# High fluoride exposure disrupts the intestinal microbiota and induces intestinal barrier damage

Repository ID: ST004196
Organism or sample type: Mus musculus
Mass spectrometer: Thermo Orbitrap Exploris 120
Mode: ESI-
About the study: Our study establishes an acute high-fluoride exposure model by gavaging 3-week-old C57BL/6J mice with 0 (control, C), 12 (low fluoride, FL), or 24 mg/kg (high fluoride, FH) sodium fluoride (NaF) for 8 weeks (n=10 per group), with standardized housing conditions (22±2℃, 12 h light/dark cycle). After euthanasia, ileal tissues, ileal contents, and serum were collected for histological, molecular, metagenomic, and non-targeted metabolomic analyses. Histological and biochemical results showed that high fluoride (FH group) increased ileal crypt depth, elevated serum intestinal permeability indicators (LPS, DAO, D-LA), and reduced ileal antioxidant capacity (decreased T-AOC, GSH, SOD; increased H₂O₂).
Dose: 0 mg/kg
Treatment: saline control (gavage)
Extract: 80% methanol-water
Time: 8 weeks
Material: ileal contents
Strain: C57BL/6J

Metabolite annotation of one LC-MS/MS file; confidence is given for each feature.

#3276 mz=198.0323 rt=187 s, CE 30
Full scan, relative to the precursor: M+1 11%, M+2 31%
Top [70-100%]: [181.0057 [C9H6ClO2- (loss of NH3)]]
High [30-70%]: [72.0090 [C2H2NO2-]; 198.0323 [precursor]]
Mid [10-30%]: [125.0161 [C7H6Cl- (loss of C2H3NO2)]; 137.0161 [C8H6Cl- (loss of CH3NO2)]; 162.0558 [C9H8NO2- (loss of HCl)]]
Low [0-10%]: [118.0661 [C8H8N- (loss of CHClO2)]]
The ion is C9H9ClNO2-.

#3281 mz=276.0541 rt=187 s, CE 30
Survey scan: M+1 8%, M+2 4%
Top [70-100%]: [124.0071 [C2H6NO3S-]; 276.0540 [precursor]]
High [30-70%]: [232.0643 [C9H14NO4S- (loss of CO2)]]
Mid [10-30%]: [196.0434 [C9H10NO2S- (loss of CH4O4)]]
Low [0-10%]: [258.0439 [C10H12NO5S- (loss of H2O)]]
C10H14NO6S-; most likely C10H15NO6S as [M-H]-. No structure assigned.

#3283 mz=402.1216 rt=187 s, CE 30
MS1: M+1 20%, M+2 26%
Top [70-100%]: [198.0325 [C9H9ClNO2-]]
High [30-70%]: [358.1709]
Mid [10-30%]: [181.0060 [C9H6ClO2-]; 203.0824 [C11H11N2O2-]]
Low [0-10%]: [72.0093 [C2H2NO2-]; 130.0618 [C4H8N3O2-]; 162.0547; 210.0777 [C10H12NO4-]]
The ion is C20H21ClN3O4-.

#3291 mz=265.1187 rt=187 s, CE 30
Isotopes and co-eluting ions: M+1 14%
Top [70-100%]: [221.0926 [C11H13N2O3- (loss of C2H4O)]]
High [30-70%]: [73.0406 [C2H5N2O-]; 164.0713 [C9H10NO2-]]
Mid [10-30%]: [147.0449 [C9H7O2-]; 198.0323; 265.1193 [precursor]]
H-Thr-Phe-OH, CC(O)C(N)C(=O)NC(Cc1ccccc1)C(=O)O or a close isomer (C13H18N2O4, [M-H]-).
Structure candidates for C13H18N2O4 [M-H]-, most likely first: H-Thr-Phe-OH, CC(O)C(N)C(=O)NC(Cc1ccccc1)C(=O)O: 94%; not listed: 6%

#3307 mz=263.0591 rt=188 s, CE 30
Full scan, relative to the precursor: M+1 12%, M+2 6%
Top [70-100%]: [80.9651 [HO3S-]]
High [30-70%]: [137.0970 [C9H13O-]; 181.0861 [C10H13O3- (loss of H2O3S)]; 263.0593 [precursor]]
Mid [10-30%]: [83.0502 [C5H7O-]]
Low [0-10%]: [79.9574; 203.0828; 224.8452]
The ion is C10H15O6S-.

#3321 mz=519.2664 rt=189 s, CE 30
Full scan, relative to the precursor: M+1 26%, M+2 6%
Top [70-100%]: [128.0350 [C5H6NO3-]; 259.1292 [C11H19N2O5-]]
High [30-70%]: [241.1188 [C11H17N2O4-]]
Mid [10-30%]: [130.0871 [C6H12NO2-]; 223.1084 [C11H15N2O3-]]
The ion is C22H39N4O10-.

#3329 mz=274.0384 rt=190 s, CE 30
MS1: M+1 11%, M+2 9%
Top [70-100%]: [148.0765 [C9H10NO-]; 274.0387 [precursor]]
High [30-70%]: [192.0662 [C10H10NO3- (loss of H2O3S)]]
Mid [10-30%]: [80.9650 [HO3S-]; 194.0824 [C10H12NO3- (loss of SO3)]]
Low [0-10%]: [145.0616; 195.0660 [C10H11O4- (loss of HNO2S)]]
The ion is C10H12NO6S-.

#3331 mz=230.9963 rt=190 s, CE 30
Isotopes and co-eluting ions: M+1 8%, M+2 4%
Top [70-100%]: [151.0397 [C8H7O3- (loss of SO3)]; 230.9963 [precursor]]
Low [0-10%]: [107.0501 [C7H7O-]]
The ion is C8H7O6S-.

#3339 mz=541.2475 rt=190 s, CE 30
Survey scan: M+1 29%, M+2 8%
Top [70-100%]: [281.1113 [C11H18N2NaO5-]]
The ion is C22H38N4NaO10-. Another ion of the same compound would help confirm this.

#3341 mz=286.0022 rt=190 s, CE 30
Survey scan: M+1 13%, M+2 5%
Top [70-100%]: [206.0453 [C10H8NO4- (loss of SO3)]]
High [30-70%]: [286.0019 [precursor]]
Mid [10-30%]: [162.0557 [C9H8NO2-]]
C10H8NO7S-; most likely C10H9NO7S as [M-H]-. No structure assigned.

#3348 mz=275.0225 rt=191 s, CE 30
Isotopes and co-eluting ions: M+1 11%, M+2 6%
Top [70-100%]: [195.0658 [C10H11O4- (loss of SO3)]]
Mid [10-30%]: [165.0552 [C9H9O3-]]
Low [0-10%]: [275.0210 [precursor]]
C10H11O7S-; most likely C10H12O7S as [M-H]-. No structure assigned.
Structure candidates for C10H12O7S [M-H]-, most likely first: COc1cc(C(=O)CCO)ccc1OS(=O)(=O)O (in silico): 17%; not listed: 83%

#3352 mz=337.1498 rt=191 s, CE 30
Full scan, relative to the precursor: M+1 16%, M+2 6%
Top [70-100%]: [337.1494 [precursor]]
Mid [10-30%]: [75.0086 [C2H3O3-]]
Low [0-10%]: [59.0137 [C2H3O2-]; 71.0139 [C3H3O2-]; 80.9650; 85.0292 [C4H5O2-]; 113.0239 [C5H5O3-]; 141.1243; 146.9386; 157.0131 [C6H5O5-]; 161.1183 [C8H17O3-]; 256.1298; 277.1292 [C12H21O7- (loss of C2H4O2)]; 334.3464]
The ion is C14H25O9-.

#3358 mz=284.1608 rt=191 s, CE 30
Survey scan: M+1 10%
Top [70-100%]: [284.1608 [precursor]]
High [30-70%]: [130.0871 [C6H12NO2-]; 240.1711 [C12H22N3O2- (loss of CO2)]]
Mid [10-30%]: [143.1185 [C7H15N2O-]; 153.0667 [C7H9N2O2-]]
Low [0-10%]: [80.9651; 127.0873 [C6H11N2O-]; 158.0640; 204.0695; 220.0648; 267.0975]
The ion is C13H22N3O4-.

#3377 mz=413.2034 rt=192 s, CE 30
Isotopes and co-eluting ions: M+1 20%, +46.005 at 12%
Top [70-100%]: [128.0350 [C5H6NO3-]; 413.2037 [precursor]]
Mid [10-30%]: [114.0561 [C5H8NO2-]; 169.0980 [C8H13N2O2-]; 171.0771 [C7H11N2O3-]; 199.1084 [C9H15N2O3-]; 227.1394 [C11H19N2O3-]; 241.1183 [C11H17N2O4-]; 243.0985 [C10H15N2O5-]; 266.1509 [C13H20N3O3-]; 284.1617 [C13H22N3O4-]; 351.2031 [C17H27N4O4- (loss of CH2O3)]; 369.2136 [C17H29N4O5- (loss of CO2)]; 395.1929 [C18H27N4O6- (loss of H2O)]]
Low [0-10%]: [112.9374; 130.0880 [C6H12NO2-]; 146.0457 [C5H8NO4-]; 152.1517; 167.0461 [C7H7N2O3-]; 181.0983 [C9H13N2O2-]; 186.1247 [C8H16N3O2-]; 187.1083 [C8H15N2O3-]; 190.0531; 221.8425]
C18H29N4O7-; most likely C18H30N4O7 as [M-H]-. No structure assigned. Class: Polypeptides.
Structure candidates for C18H30N4O7 [M-H]-, most likely first: CC(C)CC(N)C(=O)NCC(=O)N1CCCC1C(=O)NC(CCC(=O)O)C(=O)O (in silico): 5%; CCC(C)C(NC(=O)CN)C(=O)N1CCCC1C(=O)NC(CCC(=O)O)C(=O)O (in silico): 5%; CC(C)CC(NC(=O)CN)C(=O)N1CCCC1C(=O)NC(CCC(=O)O)C(=O)O (in silico): 3%; not listed: 87%

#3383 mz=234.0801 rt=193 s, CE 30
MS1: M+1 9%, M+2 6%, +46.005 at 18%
Top [70-100%]: [120.0123 [C3H6NO2S-]]
Mid [10-30%]: [147.0486 [C6H11O2S- (loss of C3H5NO2)]]
Low [0-10%]: [80.9650 [HO3S-]; 99.9457; 105.0378 [C4H9OS-]; 143.9351]
C9H16NO4S-; most likely C9H17NO4S as [M-H]-. No structure assigned. Class: Carboxylic acids and derivatives.

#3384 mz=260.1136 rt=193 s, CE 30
Top [70-100%]: [181.0503 [C9H9O4- (loss of C2H9NO2)]]
High [30-70%]: [74.0246 [C2H4NO2-]; 116.0351 [C4H6NO3-]]
Mid [10-30%]: [128.0349 [C5H6NO3-]; 129.0386; 130.0874 [C6H12NO2-]; 137.0602 [C8H9O2-]; 217.0177; 260.1126 [precursor]]
Low [0-10%]: [79.9573; 80.9651; 131.0911; 141.0919 [C8H13O2-]; 143.0711 [C7H11O3-]; 180.0377; 181.0708 [C6H13O6- (loss of C5H5N)]; 198.1330; 224.1109; 242.0981; 242.1228]
C11H18NO6-; most likely C11H19NO6 as [M-H]-. No structure assigned. Class: Carboxylic acids and derivatives.
Structure candidates for C11H19NO6 [M-H]-, most likely first: O=C(O)CCCCCC(O)CC(=O)NCC(=O)O (in silico): 15%; not listed: 85%

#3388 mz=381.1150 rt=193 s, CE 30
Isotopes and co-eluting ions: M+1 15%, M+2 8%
Top [70-100%]: [190.0539 [C7H12NO3S-]]
Mid [10-30%]: [142.0507 [C6H8NO3-]; 148.0436 [C5H10NO2S-]]
Low [0-10%]: [145.9303; 381.1147 [precursor]]
The ion is C14H25N2O6S2-.

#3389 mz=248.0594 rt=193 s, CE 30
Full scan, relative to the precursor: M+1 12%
Top [70-100%]: [119.0170 [C4H7O2S-]]
High [30-70%]: [128.0352 [C5H6NO3-]; 162.0227 [C5H8NO3S- (loss of C4H6O2)]]
Mid [10-30%]: [84.0456 [C4H6NO-]; 190.0537 [C7H12NO3S- (loss of C2H2O2)]]
Low [0-10%]: [79.9572; 80.9653 [HO3S-]; 142.0512 [C6H8NO3-]; 248.0591 [precursor]]
The ion is C9H14NO5S-.
